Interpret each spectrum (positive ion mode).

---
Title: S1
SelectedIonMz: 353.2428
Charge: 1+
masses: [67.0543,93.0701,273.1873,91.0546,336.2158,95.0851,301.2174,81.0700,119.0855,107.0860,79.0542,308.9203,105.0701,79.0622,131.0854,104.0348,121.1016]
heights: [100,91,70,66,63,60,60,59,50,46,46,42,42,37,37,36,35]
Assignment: The ion is C19H33N2O4+. Confidence 0.96. Retention 0.9 min. Energy setting: 50.
Peak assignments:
- 336.2158 C19H30NO4+ (NH3 lost)
- 131.0854 C10H11+
- 121.1016 C9H13+
- 119.0855 C9H11+
- 107.0860 C8H11+
- 105.0701 C8H9+
- 104.0348 C3H6NO3+
- 95.0851 C7H11+
- 93.0701 C7H9+
- 91.0546 C7H7+
- 81.0700 C6H9+
- 79.0542 C6H7+
- 67.0543 C5H7+
Possible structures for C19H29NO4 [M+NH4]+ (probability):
- 0.10 Cinnabaramide A, CCCCCCC1C(=O)NC2(C(O)C3C=CCCC3)C(=O)OC12C
- 0.90 not listed

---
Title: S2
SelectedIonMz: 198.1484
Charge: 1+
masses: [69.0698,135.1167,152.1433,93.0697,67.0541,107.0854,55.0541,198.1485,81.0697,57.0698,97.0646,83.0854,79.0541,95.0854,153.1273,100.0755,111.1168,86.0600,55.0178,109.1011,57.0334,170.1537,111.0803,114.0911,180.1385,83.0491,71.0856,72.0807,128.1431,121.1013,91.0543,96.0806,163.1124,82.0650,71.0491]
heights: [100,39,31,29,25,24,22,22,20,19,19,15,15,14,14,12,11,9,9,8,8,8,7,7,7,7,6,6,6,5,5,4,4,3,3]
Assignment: The ion is C11H20NO2+. Confidence 0.96. Retention 0.9 min. Energy setting: 50.
Peak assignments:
- 198.1485 precursor
- 180.1385 C11H18NO+ (H2O lost)
- 170.1537 C10H20NO+ (CO lost)
- 153.1273 C10H17O+ (CH3NO lost)
- 152.1433 C10H18N+ (CH2O2 lost)
- 135.1167 C10H15+ (CH5NO2 lost)
- 128.1431 C8H18N+ (C3H2O2 lost)
- 121.1013 C9H13+ (C2H7NO2 lost)
- 114.0911 C6H12NO+ (C5H8O lost)
- 111.1168 C8H15+ (C3H5NO2 lost)
- 111.0803 C7H11O+ (C4H9NO lost)
- 109.1011 C8H13+ (C3H7NO2 lost)
- 107.0854 C8H11+ (C3H9NO2 lost)
- 100.0755 C5H10NO+ (C6H10O lost)
- 97.0646 C6H9O+
- 96.0806 C6H10N+
- 95.0854 C7H11+
- 93.0697 C7H9+
- 91.0543 C7H7+
- 86.0600 C4H8NO+
- 83.0854 C6H11+
- 83.0491 C5H7O+
- 81.0697 C6H9+
- 79.0541 C6H7+
- 72.0807 C4H10N+
- 71.0856 C5H11+
- 69.0698 C5H9+
- 67.0541 C5H7+
- 57.0698 C4H9+
- 57.0334 C3H5O+
- 55.0541 C4H7+
- 55.0178 C3H3O+

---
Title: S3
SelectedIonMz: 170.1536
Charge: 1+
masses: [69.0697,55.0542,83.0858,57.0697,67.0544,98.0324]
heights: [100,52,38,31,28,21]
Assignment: The ion is C10H20NO+. Confidence 1.00. Retention 0.9 min. Energy setting: 50.
Peak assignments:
- 83.0858 C6H11+ (C4H9NO lost)
- 69.0697 C5H9+
- 67.0544 C5H7+
- 57.0697 C4H9+
- 55.0542 C4H7+

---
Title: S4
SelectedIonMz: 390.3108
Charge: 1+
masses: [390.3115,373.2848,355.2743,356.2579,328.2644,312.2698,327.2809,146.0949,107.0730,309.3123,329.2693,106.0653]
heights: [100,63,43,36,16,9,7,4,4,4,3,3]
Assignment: The ion is C23H40N3O2+. Class: Pyridines and derivatives. Confidence 0.98. Retention 0.9 min. Energy setting: 50.
Peak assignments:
- 390.3115 precursor
- 373.2848 C23H37N2O2+ (NH3 lost)
- 355.2743 C23H35N2O+ (H2O + NH3 lost)
- 106.0653 C7H8N+

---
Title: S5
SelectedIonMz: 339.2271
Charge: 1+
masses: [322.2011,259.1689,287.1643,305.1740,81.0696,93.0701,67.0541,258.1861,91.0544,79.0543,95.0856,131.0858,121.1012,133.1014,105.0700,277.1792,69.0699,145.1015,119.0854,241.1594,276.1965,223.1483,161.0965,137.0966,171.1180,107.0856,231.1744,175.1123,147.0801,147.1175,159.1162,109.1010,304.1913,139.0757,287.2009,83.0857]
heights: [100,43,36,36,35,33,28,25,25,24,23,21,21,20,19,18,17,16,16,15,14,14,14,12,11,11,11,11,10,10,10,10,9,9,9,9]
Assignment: The ion is C18H31N2O4+. Confidence 0.97. Retention 0.9 min. Energy setting: 50.
Peak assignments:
- 322.2011 C18H28NO4+ (NH3 lost)
- 304.1913 C18H26NO3+ (H2O + NH3 lost)
- 277.1792 C17H25O3+ (CH6N2O lost)
- 276.1965 C17H26NO2+ (CH5NO2 lost)
- 259.1689 C17H23O2+ (CH8N2O2 lost)
- 241.1594 C17H21O+ (CH10N2O3 lost)
- 231.1744 C16H23O+
- 223.1483 C17H19+
- 175.1123 C12H15O+
- 161.0965 C11H13O+
- 159.1162 C12H15+
- 147.1175 C11H15+
- 147.0801 C10H11O+
- 145.1015 C11H13+
- 139.0757 C8H11O2+
- 137.0966 C9H13O+
- 133.1014 C10H13+
- 131.0858 C10H11+
- 121.1012 C9H13+
- 119.0854 C9H11+
- 109.1010 C8H13+
- 107.0856 C8H11+
- 105.0700 C8H9+
- 95.0856 C7H11+
- 93.0701 C7H9+
- 91.0544 C7H7+
- 83.0857 C6H11+
- 81.0696 C6H9+
- 79.0543 C6H7+
- 69.0699 C5H9+
- 67.0541 C5H7+

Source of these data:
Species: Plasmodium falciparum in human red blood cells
Mass spectrometer: Thermo Orbitrap Exploris 240
Time: 8 h
Material: red blood cells
Strain: PfD7-GFP
Treatment: vehicle (DMSO)
Health: infected
This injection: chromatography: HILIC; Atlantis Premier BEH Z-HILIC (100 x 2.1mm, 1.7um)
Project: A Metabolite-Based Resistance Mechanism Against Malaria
